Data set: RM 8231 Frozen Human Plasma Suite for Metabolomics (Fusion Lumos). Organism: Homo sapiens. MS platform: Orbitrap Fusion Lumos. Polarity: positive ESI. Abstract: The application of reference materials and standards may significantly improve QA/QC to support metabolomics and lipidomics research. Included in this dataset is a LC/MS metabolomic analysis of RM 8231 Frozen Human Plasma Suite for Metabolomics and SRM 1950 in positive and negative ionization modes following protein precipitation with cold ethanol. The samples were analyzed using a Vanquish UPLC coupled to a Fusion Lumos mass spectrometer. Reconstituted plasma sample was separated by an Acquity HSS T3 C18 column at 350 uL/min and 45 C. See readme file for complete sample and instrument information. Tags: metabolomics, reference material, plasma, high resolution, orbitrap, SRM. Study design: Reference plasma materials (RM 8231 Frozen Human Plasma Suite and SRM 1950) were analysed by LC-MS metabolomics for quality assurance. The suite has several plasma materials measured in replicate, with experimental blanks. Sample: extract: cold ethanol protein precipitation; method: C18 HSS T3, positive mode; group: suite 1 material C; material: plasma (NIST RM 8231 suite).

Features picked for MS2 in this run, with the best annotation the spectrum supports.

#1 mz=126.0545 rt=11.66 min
mz:53.038 int:0.216 "C4H5+"
mz:55.054 int:0.092 "C4H7+"
mz:56.049 int:0.180 "C3H6N+"
mz:68.049 int:0.071 "C4H6N+"
mz:69.057 int:0.059
mz:70.065 int:0.147 "C4H8N+"
mz:80.049 int:1.000 "C5H6N+"
mz:81.033 int:0.082 "C5H5O+"
mz:82.064 int:0.048 "C5H8N+"
mz:83.072 int:0.124
mz:84.044 int:0.150 "C4H6NO+"
mz:98.059 int:0.112 "C5H8NO+"
mz:108.044 int:0.310 "C6H6NO+"
mz:126.054 int:0.469 "C6H8NO2+ precursor"
Result: Ion C6H8NO2+, likely [M+H]+ of C6H7NO2; structure open. Confidence 0.77.
Ranked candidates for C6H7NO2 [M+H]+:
- 12% 4-Aminocatechol, Nc1ccc(O)c(O)c1
- 4% 4-iminocyclohexa-1,5-diene-1,3-diol, N=C1C=CC(O)=CC1O
- 3% 3-aminobenzene-1,2-diol, Nc1cccc(O)c1O
- 81% not listed

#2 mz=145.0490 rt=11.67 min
mz:53.038 int:0.370 "C4H5+"
mz:55.017 int:0.300 "C3H3O+"
mz:56.964 int:0.278
mz:57.033 int:0.175 "C3H5O+"
mz:71.049 int:0.528 "C4H7O+"
mz:81.033 int:0.169 "C5H5O+"
mz:83.012 int:0.143 "C4H3O2+"
mz:84.959 int:0.422
mz:85.028 int:0.157 "C4H5O2+"
mz:99.043 int:1.000 "C5H7O2+"
mz:102.969 int:0.080
mz:115.054 int:0.073
mz:117.069 int:0.095
mz:127.038 int:0.140 "C6H7O3+"
Result: Ion formula C6H9O4+; adduct and structure open. Confidence 1.00.

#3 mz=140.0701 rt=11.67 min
mz:53.038 int:0.113 "C4H5+"
mz:67.054 int:0.144 "C5H7+"
mz:68.049 int:0.090 "C4H6N+"
mz:69.044 int:0.061
mz:70.065 int:0.069 "C4H8N+"
mz:80.049 int:0.185 "C5H6N+"
mz:94.064 int:1.000 "C6H8N+"
mz:96.044 int:0.065 "C5H6NO+"
mz:108.044 int:0.328 "C6H6NO+"
mz:112.075 int:0.123 "C6H10NO+"
mz:122.059 int:0.275 "C7H8NO+"
mz:126.054 int:0.105 "C6H8NO2+"
mz:138.054 int:0.138
mz:140.070 int:0.312 "C7H10NO2+ precursor"
Result: Ion formula C7H10NO2+; adduct and structure open. Confidence 1.00.

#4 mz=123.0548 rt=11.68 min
mz:53.038 int:0.084 "C4H5+"
mz:67.054 int:0.047
mz:80.049 int:0.888 "C5H6N+"
mz:81.069 int:0.030
mz:96.044 int:0.274 "C5H6NO+"
mz:106.028 int:0.029 "C6H4NO+"
mz:123.054 int:1.000 "C6H7N2O+ precursor"
Result: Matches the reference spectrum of Nicotinamide. Formula C6H6N2O, ion [M+H]+, structure NC(=O)c1cccnc1.

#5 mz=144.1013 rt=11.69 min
mz:55.054 int:0.128 "C4H7+"
mz:56.049 int:0.444 "C3H6N+"
mz:68.049 int:0.110 "C4H6N+"
mz:69.069 int:0.538 "C5H9+"
mz:70.065 int:0.644 "C4H8N+"
mz:84.044 int:0.227 "C4H6NO+"
mz:86.096 int:0.141 "C5H12N+"
mz:88.039 int:0.623 "C3H6NO2+"
mz:98.059 int:1.000 "C5H8NO+"
mz:98.096 int:0.713 "C6H12N+"
mz:115.054 int:0.164
mz:116.106 int:0.149 "C6H14NO+"
mz:129.995 int:0.204
mz:144.101 int:0.130 "C7H14NO2+ precursor"
Result: Ion formula C7H14NO2+; adduct and structure open. Confidence 0.99.

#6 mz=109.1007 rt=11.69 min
mz:53.038 int:0.555 "C4H5+"
mz:55.017 int:0.119
mz:55.054 int:0.251 "C4H7+"
mz:65.038 int:0.199 "C5H5+"
mz:66.046 int:0.168
mz:67.054 int:1.000 "C5H7+"
mz:79.054 int:0.593 "C6H7+"
mz:81.033 int:0.235
mz:81.069 int:0.661 "C6H9+"
mz:91.054 int:0.146
mz:94.041 int:0.510
mz:95.048 int:0.310
mz:105.044 int:0.134
mz:109.100 int:0.300 "C8H13+ precursor"
Result: Ion formula C8H13+; adduct and structure open. Confidence 0.99.

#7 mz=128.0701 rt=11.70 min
mz:55.054 int:0.073 "C4H7+"
mz:68.049 int:0.032
mz:70.065 int:1.000 "C4H8N+"
mz:82.064 int:0.225 "C5H8N+"
mz:83.072 int:0.050
mz:100.075 int:0.689 "C5H10NO+"
mz:128.070 int:0.192 "C6H10NO2+ precursor"
Result: Ion formula C6H10NO2+; adduct and structure open. Confidence 0.99.

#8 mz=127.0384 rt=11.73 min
mz:53.038 int:0.291 "C4H5+"
mz:55.017 int:0.500 "C3H3O+"
mz:57.033 int:0.060 "C3H5O+"
mz:62.929 int:0.177
mz:71.049 int:0.152 "C4H7O+"
mz:81.033 int:0.127 "C5H5O+"
mz:81.069 int:0.054
mz:97.007 int:0.067
mz:99.003 int:0.073
mz:99.043 int:0.071 "C5H7O2+"
mz:109.028 int:0.098 "C6H5O2+"
mz:111.022 int:0.050
mz:113.018 int:0.136
mz:127.038 int:1.000 "C6H7O3+ precursor"
Result: Ion formula C6H7O3+; adduct and structure open. Confidence 1.00.

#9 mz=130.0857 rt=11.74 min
mz:55.054 int:0.278 "C4H7+"
mz:56.049 int:0.215 "C3H6N+"
mz:57.069 int:0.034
mz:67.054 int:0.045 "C5H7+"
mz:70.065 int:0.036
mz:72.080 int:0.092 "C4H10N+"
mz:82.064 int:0.046 "C5H8N+"
mz:84.044 int:0.315 "C4H6NO+"
mz:84.080 int:1.000 "C5H10N+"
mz:102.091 int:0.058 "C5H12NO+"
mz:103.053 int:0.056
mz:130.085 int:0.074 "C6H12NO2+ precursor"
Result: Ion formula C6H12NO2+; adduct and structure open. Confidence 1.00.

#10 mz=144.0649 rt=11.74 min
mz:55.054 int:0.160 "C4H7+"
mz:56.049 int:0.407 "C3H6N+"
mz:69.069 int:0.489 "C5H9+"
mz:70.065 int:0.597 "C4H8N+"
mz:84.044 int:0.211 "C4H6NO+"
mz:86.096 int:0.139
mz:88.039 int:0.519 "C3H6NO2+"
mz:98.059 int:1.000 "C5H8NO+"
mz:98.096 int:0.671
mz:115.054 int:0.131
mz:116.106 int:0.122
mz:126.054 int:0.090 "C6H8NO2+"
mz:129.995 int:0.230
mz:144.065 int:0.307 "C6H10NO3+ precursor"
Result: Ion formula C6H10NO3+; adduct and structure open. Confidence 0.95.

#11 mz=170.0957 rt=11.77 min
mz:65.038 int:0.057 "C5H5+"
mz:70.065 int:0.073 "C4H8N+"
mz:80.049 int:0.059 "C5H6N+"
mz:92.049 int:0.427 "C6H6N+"
mz:93.057 int:0.813 "C6H7N+•"
mz:96.044 int:0.064
mz:96.080 int:0.061
mz:110.059 int:0.064
mz:115.053 int:0.126 "C9H7+"
mz:124.075 int:0.110
mz:142.064 int:0.065 "C10H8N+"
mz:152.070 int:0.071
mz:153.069 int:0.057 "C12H9+"
mz:170.096 int:1.000 "C12H12N+ precursor"
Result: Ion formula C12H12N+; adduct and structure open. Confidence 1.00.

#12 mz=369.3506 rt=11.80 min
mz:57.069 int:0.258 "C4H9+"
mz:69.069 int:0.305 "C5H9+"
mz:81.069 int:0.505 "C6H9+"
mz:83.085 int:0.304 "C6H11+"
mz:95.085 int:0.619 "C7H11+"
mz:109.100 int:0.567 "C8H13+"
mz:121.100 int:0.236 "C9H13+"
mz:123.116 int:0.232 "C9H15+"
mz:133.100 int:0.243 "C10H13+"
mz:135.116 int:0.509 "C10H15+"
mz:147.116 int:0.838 "C11H15+"
mz:161.131 int:0.611 "C12H17+"
mz:175.147 int:0.270 "C13H19+"
mz:369.350 int:1.000 "C27H45+ precursor"
Result: Ion formula C27H45+; adduct and structure open. Class: Steroids and steroid derivatives. Confidence 1.00.

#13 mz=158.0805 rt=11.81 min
mz:55.054 int:0.141 "C4H7+"
mz:56.049 int:0.192 "C3H6N+"
mz:68.049 int:0.136 "C4H6N+"
mz:70.065 int:0.262 "C4H8N+"
mz:71.049 int:0.145 "C4H7O+"
mz:81.033 int:0.152 "C5H5O+"
mz:84.044 int:0.158 "C4H6NO+"
mz:84.080 int:0.168 "C5H10N+"
mz:84.959 int:0.132
mz:98.059 int:0.416 "C5H8NO+"
mz:100.075 int:0.139 "C5H10NO+"
mz:102.054 int:0.151 "C4H8NO2+"
mz:112.075 int:0.300 "C6H10NO+"
mz:158.080 int:1.000 "C7H12NO3+ precursor"
Result: Ion formula C7H12NO3+; adduct and structure open. Confidence 0.93.

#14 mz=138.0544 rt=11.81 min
mz:56.049 int:0.138 "C3H6N+"
mz:65.038 int:0.222 "C5H5+"
mz:67.054 int:0.118 "C5H7+"
mz:69.044 int:0.126
mz:80.049 int:0.287 "C5H6N+"
mz:82.065 int:0.219 "C5H8N+"
mz:83.060 int:0.112
mz:92.049 int:0.180 "C6H6N+"
mz:94.028 int:0.615 "C5H4NO+"
mz:94.064 int:0.205 "C6H8N+"
mz:96.044 int:0.322 "C5H6NO+"
mz:110.059 int:0.671 "C6H8NO+"
mz:120.044 int:0.256 "C7H6NO+"
mz:138.054 int:1.000 "C7H8NO2+ precursor"
Result: Ion formula C7H8NO2+; adduct and structure open. Confidence 0.99.

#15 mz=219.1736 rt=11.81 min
mz:56.964 int:0.176
mz:67.054 int:0.100 "C5H7+"
mz:79.053 int:0.103 "C6H7+"
mz:81.069 int:0.097 "C6H9+"
mz:84.959 int:0.110
mz:93.069 int:0.142 "C7H9+"
mz:95.048 int:0.131 "C6H7O+"
mz:95.085 int:0.092 "C7H11+"
mz:107.085 int:0.125 "C8H11+"
mz:121.101 int:0.167 "C9H13+"
mz:133.101 int:0.095 "C10H13+"
mz:149.048 int:0.134
mz:203.142 int:0.441 "C14H19O+"
mz:219.174 int:1.000 "C15H23O+ precursor"
Result: Ion formula C15H23O+; adduct and structure open. Confidence 1.00.
Ranked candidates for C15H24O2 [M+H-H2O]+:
- 28% 3,5-Di-tert-butyl-4-hydroxybenzyl alcohol, CC(C)(C)c1cc(CO)cc(C(C)(C)C)c1O
- 72% not listed

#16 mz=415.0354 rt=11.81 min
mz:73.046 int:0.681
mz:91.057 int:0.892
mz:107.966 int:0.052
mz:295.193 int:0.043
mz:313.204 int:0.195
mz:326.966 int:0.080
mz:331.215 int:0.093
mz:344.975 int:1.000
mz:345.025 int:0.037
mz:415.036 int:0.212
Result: No confident match or formula.

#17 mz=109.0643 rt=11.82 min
mz:53.038 int:0.636 "C4H5+"
mz:55.017 int:0.125 "C3H3O+"
mz:55.054 int:0.279 "C4H7+"
mz:65.038 int:0.271 "C5H5+"
mz:66.046 int:0.152
mz:67.054 int:1.000 "C5H7+"
mz:79.054 int:0.641 "C6H7+"
mz:81.033 int:0.235 "C5H5O+"
mz:81.069 int:0.674 "C6H9+"
mz:91.053 int:0.140 "C7H7+"
mz:94.041 int:0.552 "C6H6O+•"
mz:95.048 int:0.294 "C6H7O+"
mz:105.044 int:0.120
mz:109.064 int:0.554 "C7H9O+ precursor"
Result: Ion formula C7H9O+; adduct and structure open. Confidence 1.00.

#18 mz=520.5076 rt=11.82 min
mz:73.046 int:0.443
mz:91.057 int:0.413
mz:149.044 int:0.321
mz:167.055 int:0.764
mz:168.055 int:0.221
mz:264.268 int:0.502 "C18H34N+"
mz:280.262 int:0.235 "C18H34NO+"
mz:299.060 int:1.000
mz:300.061 int:0.870
mz:301.059 int:0.473
mz:344.976 int:0.204
mz:345.975 int:0.234
mz:502.497 int:0.347
mz:520.508 int:0.188 "C34H66NO2+ precursor"
Result: [M+H-H2O]+ of Cer 18:1;O2/16:0, C34H67NO3 (rule-based lipid annotation).

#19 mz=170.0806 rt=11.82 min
mz:55.054 int:0.062 "C4H7+"
mz:65.038 int:0.078 "C5H5+"
mz:70.065 int:0.072 "C4H8N+"
mz:92.049 int:0.591 "C6H6N+"
mz:93.057 int:1.000 "C6H7N+•"
mz:96.044 int:0.086 "C5H6NO+"
mz:96.080 int:0.080 "C6H10N+"
mz:106.064 int:0.068 "C7H8N+"
mz:110.059 int:0.104 "C6H8NO+"
mz:124.075 int:0.141 "C7H10NO+"
mz:142.086 int:0.096 "C7H12NO2+"
mz:152.070 int:0.078 "C8H10NO2+"
mz:153.069 int:0.066
mz:170.080 int:0.321 "C8H12NO3+ precursor"
Result: Ion C8H12NO3+, likely [M+H]+ of C8H11NO3; structure open. Confidence 0.71.
Ranked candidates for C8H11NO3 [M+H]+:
- 12% pyridoxine, Cc1ncc(CO)c(CO)c1O
- 6% 2-hydroxy-1-[1-(2-hydroxyethyl)pyrrol-2-yl]ethanone, O=C(CO)c1cccn1CCO
- 4% 7-(hydroxymethyl)-2,3-dihydro-1H-pyrrolizine-1,2-diol, OCc1ccn2c1C(O)C(O)C2
- 78% not listed

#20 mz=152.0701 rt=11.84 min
mz:79.054 int:0.281 "C6H7+"
mz:80.049 int:0.295 "C5H6N+"
mz:82.064 int:0.142 "C5H8N+"
mz:95.060 int:0.161
mz:96.044 int:0.214 "C5H6NO+"
mz:96.080 int:0.252 "C6H10N+"
mz:106.064 int:0.411 "C7H8N+"
mz:107.048 int:0.216 "C7H7O+"
mz:108.044 int:0.144 "C6H6NO+"
mz:110.059 int:1.000 "C6H8NO+"
mz:124.038 int:0.170 "C6H6NO2+"
mz:124.075 int:0.434 "C7H10NO+"
mz:134.059 int:0.272 "C8H8NO+"
mz:152.070 int:0.807 "C8H10NO2+ precursor"
Result: Ion formula C8H10NO2+; adduct and structure open. Confidence 1.00.

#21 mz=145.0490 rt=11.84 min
mz:53.038 int:0.356 "C4H5+"
mz:55.017 int:0.294 "C3H3O+"
mz:56.964 int:0.466
mz:57.033 int:0.193 "C3H5O+"
mz:71.049 int:0.513 "C4H7O+"
mz:81.033 int:0.161 "C5H5O+"
mz:83.012 int:0.151 "C4H3O2+"
mz:84.959 int:0.291
mz:85.028 int:0.160 "C4H5O2+"
mz:91.054 int:0.077
mz:99.043 int:1.000 "C5H7O2+"
mz:105.069 int:0.086
mz:117.069 int:0.104
mz:127.038 int:0.130 "C6H7O3+"
Result: Ion formula C6H9O4+; adduct and structure open. Confidence 1.00.

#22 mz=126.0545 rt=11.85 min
mz:53.038 int:0.225 "C4H5+"
mz:55.017 int:0.042 "C3H3O+"
mz:55.054 int:0.084 "C4H7+"
mz:56.049 int:0.128 "C3H6N+"
mz:68.049 int:0.061 "C4H6N+"
mz:69.057 int:0.078
mz:70.065 int:0.166 "C4H8N+"
mz:80.049 int:1.000 "C5H6N+"
mz:81.033 int:0.071 "C5H5O+"
mz:83.072 int:0.135
mz:84.044 int:0.141 "C4H6NO+"
mz:98.059 int:0.106 "C5H8NO+"
mz:108.044 int:0.309 "C6H6NO+"
mz:126.054 int:0.524 "C6H8NO2+ precursor"
Result: Ion formula C6H8NO2+; adduct and structure open. Confidence 1.00.

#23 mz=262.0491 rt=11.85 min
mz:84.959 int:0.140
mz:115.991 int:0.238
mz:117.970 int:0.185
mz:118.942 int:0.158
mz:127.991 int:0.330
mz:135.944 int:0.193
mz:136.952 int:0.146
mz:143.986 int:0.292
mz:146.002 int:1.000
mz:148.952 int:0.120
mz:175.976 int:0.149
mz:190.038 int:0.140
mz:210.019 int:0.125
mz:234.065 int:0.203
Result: Unknown.

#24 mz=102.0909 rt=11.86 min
mz:55.054 int:0.216 "C4H7+"
mz:56.049 int:1.000 "C3H6N+"
mz:57.033 int:0.051 "C3H5O+"
mz:57.057 int:0.046
mz:58.065 int:0.065 "C3H8N+"
mz:60.044 int:0.137 "C2H6NO+"
mz:72.080 int:0.113 "C4H10N+"
mz:74.059 int:0.099 "C3H8NO+"
mz:85.028 int:0.118
mz:87.067 int:0.054
mz:102.091 int:0.067 "C5H12NO+ precursor"
Result: Ion formula C5H12NO+; adduct and structure open. Confidence 1.00.

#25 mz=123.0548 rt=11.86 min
mz:53.038 int:0.081 "C4H5+"
mz:67.054 int:0.045
mz:80.049 int:0.843 "C5H6N+"
mz:81.069 int:0.031
mz:96.044 int:0.265 "C5H6NO+"
mz:106.028 int:0.028 "C6H4NO+"
mz:123.054 int:1.000 "C6H7N2O+ precursor"
Result: Level 2: Nicotinamide | C6H6N2O | [M+H]+ | NC(=O)c1cccnc1

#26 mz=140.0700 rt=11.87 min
mz:53.038 int:0.125 "C4H5+"
mz:56.049 int:0.063 "C3H6N+"
mz:67.054 int:0.174 "C5H7+"
mz:68.049 int:0.105 "C4H6N+"
mz:70.064 int:0.067 "C4H8N+"
mz:80.049 int:0.216 "C5H6N+"
mz:94.064 int:1.000 "C6H8N+"
mz:96.044 int:0.089 "C5H6NO+"
mz:108.043 int:0.381 "C6H6NO+"
mz:112.075 int:0.141 "C6H10NO+"
mz:122.059 int:0.283 "C7H8NO+"
mz:126.054 int:0.102 "C6H8NO2+"
mz:138.054 int:0.139
mz:140.070 int:0.343 "C7H10NO2+ precursor"
Result: Ion formula C7H10NO2+; adduct and structure open. Confidence 1.00.

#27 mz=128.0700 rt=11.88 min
mz:55.054 int:0.074 "C4H7+"
mz:67.041 int:0.032
mz:70.065 int:1.000 "C4H8N+"
mz:82.064 int:0.220 "C5H8N+"
mz:83.072 int:0.046
mz:100.075 int:0.708 "C5H10NO+"
mz:128.070 int:0.196 "C6H10NO2+ precursor"
Result: Ion formula C6H10NO2+; adduct and structure open. Confidence 0.99.

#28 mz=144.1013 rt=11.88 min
mz:55.054 int:0.143 "C4H7+"
mz:56.049 int:0.448 "C3H6N+"
mz:69.069 int:0.516 "C5H9+"
mz:70.065 int:0.591 "C4H8N+"
mz:84.044 int:0.210 "C4H6NO+"
mz:86.096 int:0.143 "C5H12N+"
mz:88.039 int:0.604 "C3H6NO2+"
mz:96.044 int:0.107 "C5H6NO+"
mz:98.059 int:1.000 "C5H8NO+"
mz:98.096 int:0.704 "C6H12N+"
mz:115.053 int:0.131
mz:116.106 int:0.137 "C6H14NO+"
mz:129.995 int:0.225
mz:144.101 int:0.123 "C7H14NO2+ precursor"
Result: Ion formula C7H14NO2+; adduct and structure open. Confidence 0.99.

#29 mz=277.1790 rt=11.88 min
mz:56.964 int:0.097
mz:57.069 int:0.527 "C4H9+"
mz:67.054 int:0.101 "C5H7+"
mz:81.069 int:0.074 "C6H9+"
mz:93.069 int:0.097 "C7H9+"
mz:95.085 int:0.074 "C7H11+"
mz:107.085 int:0.106 "C8H11+"
mz:107.966 int:0.097
mz:109.100 int:0.065 "C8H13+"
mz:135.116 int:0.072 "C10H15+"
mz:179.106 int:0.244 "C11H15O2+"
mz:219.139 int:0.064
mz:235.168 int:1.000 "C15H23O2+"
mz:277.179 int:0.415 "C17H25O3+ precursor"
Result: Ion formula C17H25O3+; adduct and structure open. Confidence 1.00.

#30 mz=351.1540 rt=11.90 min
mz:136.075 int:0.145 "C8H10NO+"
mz:148.075 int:0.063 "C9H10NO+"
mz:162.078 int:0.160 "C9H10N2O+•"
mz:162.091 int:0.087 "C10H12NO+"
mz:163.086 int:0.183 "C9H11N2O+"
mz:177.102 int:0.087 "C10H13N2O+"
mz:188.070 int:0.107 "C11H10NO2+"
mz:190.085 int:0.263 "C11H12NO2+"
mz:191.080 int:0.096 "C10H11N2O2+"
mz:205.096 int:1.000 "C11H13N2O2+"
mz:206.104 int:0.323 "C11H14N2O2+•"
mz:207.112 int:0.215 "C11H15N2O2+"
mz:319.196 int:0.061
mz:337.206 int:0.123
Result: Formula C17H22N2O6 ([M+H]+), rings plus double bonds: 8. No structure assigned.

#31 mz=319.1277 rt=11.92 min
mz:55.017 int:0.076 "C3H3O+"
mz:56.965 int:0.054
mz:164.069 int:0.060 "C9H10NO2+"
mz:213.101 int:0.123 "C13H13N2O+"
mz:226.073 int:0.270 "C13H10N2O2+•"
mz:227.117 int:0.058 "C14H15N2O+"
mz:228.101 int:0.078 "C14H14NO2+"
mz:229.096 int:0.168 "C13H13N2O2+"
mz:240.088 int:0.131 "C14H12N2O2+•"
mz:241.096 int:1.000 "C14H13N2O2+"
mz:255.112 int:0.177
mz:256.096 int:0.601 "C15H14NO3+"
mz:273.123 int:0.053
mz:283.107 int:0.578 "C16H15N2O3+"
Result: Ion C16H19N2O5+, likely [M+H]+ of C16H18N2O5; structure open. Confidence 0.90.
Ranked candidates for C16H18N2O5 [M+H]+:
- 9% C=CC1=C(C)C(O)(C=C2NC(=O)C(CCC(=O)O)=C2C)NC1=O
- 8% C=CC1=C(C)C(=O)NC1(O)C=C1NC(=O)C(CCC(=O)O)=C1C
- 5% C=CC1=C(C)C(=O)NC1=CC1(O)NC(=O)C(CCC(=O)O)=C1C
- 78% not listed

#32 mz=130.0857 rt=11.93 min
mz:55.054 int:0.241 "C4H7+"
mz:56.049 int:0.188 "C3H6N+"
mz:67.054 int:0.037
mz:70.065 int:0.038
mz:72.080 int:0.081 "C4H10N+"
mz:82.064 int:0.044 "C5H8N+"
mz:84.044 int:0.300 "C4H6NO+"
mz:84.080 int:1.000 "C5H10N+"
mz:102.091 int:0.050 "C5H12NO+"
mz:103.053 int:0.049
mz:130.085 int:0.080 "C6H12NO2+ precursor"
Result: Ion formula C6H12NO2+; adduct and structure open. Confidence 1.00.

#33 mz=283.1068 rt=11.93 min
mz:55.017 int:0.095 "C3H3O+"
mz:198.078 int:0.115 "C12H10N2O+•"
mz:212.093 int:0.128 "C13H12N2O+•"
mz:213.101 int:0.272 "C13H13N2O+"
mz:225.065 int:0.113 "C13H9N2O2+"
mz:226.073 int:0.564 "C13H10N2O2+•"
mz:227.117 int:0.083 "C14H15N2O+"
mz:229.096 int:0.169 "C13H13N2O2+"
mz:240.088 int:0.220 "C14H12N2O2+•"
mz:241.096 int:1.000 "C14H13N2O2+"
mz:255.112 int:0.172 "C15H15N2O2+"
mz:268.978 int:0.136
mz:270.993 int:0.101
mz:283.108 int:0.145 "C16H15N2O3+ precursor"
Result: Ion formula C16H15N2O3+; adduct and structure open. Confidence 0.99.
